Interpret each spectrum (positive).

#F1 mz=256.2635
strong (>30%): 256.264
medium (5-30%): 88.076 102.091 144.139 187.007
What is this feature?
C16H34NO+; most likely C16H33NO as [M+H]+. No structure assigned. RT 8.4 min.
Possible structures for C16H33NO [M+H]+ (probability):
- 6-methyl-N-octylheptanamide, CCCCCCCCNC(=O)CCCCC(C)C, p=30%
- N-octyloctanamide, CCCCCCCCNC(=O)CCCCCCC, p=24%
- N-(6-methylheptyl)octanamide, CCCCCCCC(=O)NCCCCCC(C)C, p=24%
- Palmitamide, CCCCCCCCCCCCCCCC(N)=O, p=4%
- not listed, p=18%
Peaks:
- 256.264 C16H34NO+ precursor
- 102.091 C5H12NO+ (loss of C11H22)
- 88.076 C4H10NO+ (loss of C12H24)

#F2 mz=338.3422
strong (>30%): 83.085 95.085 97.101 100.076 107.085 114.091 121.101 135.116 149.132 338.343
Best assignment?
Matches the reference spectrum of FA 22:1 amide: C22H43NO, ion [M+H]+. Double-bond position and branching are not determined. Class: fatty acid amide. RT 9.8 min.
Peaks:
- 338.343 C22H44NO+ precursor
- 149.132 C11H17+ (loss of C11H27NO)
- 135.116 C10H15+
- 121.101 C9H13+
- 114.091 C6H12NO+
- 107.085 C8H11+
- 100.076 C5H10NO+
- 97.101 C7H13+
- 95.085 C7H11+
- 83.085 C6H11+

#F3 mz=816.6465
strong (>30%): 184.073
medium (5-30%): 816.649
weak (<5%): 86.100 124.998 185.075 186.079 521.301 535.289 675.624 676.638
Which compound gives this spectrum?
PC 38:1, C46H90NO8P, [M+H]+; phosphatidylcholine by its class-specific fragments. Only the total of carbons and double bonds is known. RT 9.8 min.
Peaks:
- 816.649 C46H91NO8P+ precursor
- 184.073 C5H15NO4P+

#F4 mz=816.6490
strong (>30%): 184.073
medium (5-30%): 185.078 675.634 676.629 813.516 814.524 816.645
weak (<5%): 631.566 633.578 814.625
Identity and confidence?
The ion is C46H91NO8P+. Likely class: Glycerophospholipids. RT 10.3 min.
Peaks:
- 816.645 C46H91NO8P+ precursor
- 631.566 C41H75O4+ (loss of C5H16NO4P)
- 184.073 C5H15NO4P+

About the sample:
Source given for the study: food metagenome
Instrument: maXis
Preparation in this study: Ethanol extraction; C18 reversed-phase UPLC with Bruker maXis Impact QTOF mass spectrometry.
Method: C18 RP-UPLC, Bruker maXis Impact QTOF
Material: food
Extract: ethanol
Data set: ONR - Human Diet - QTOF
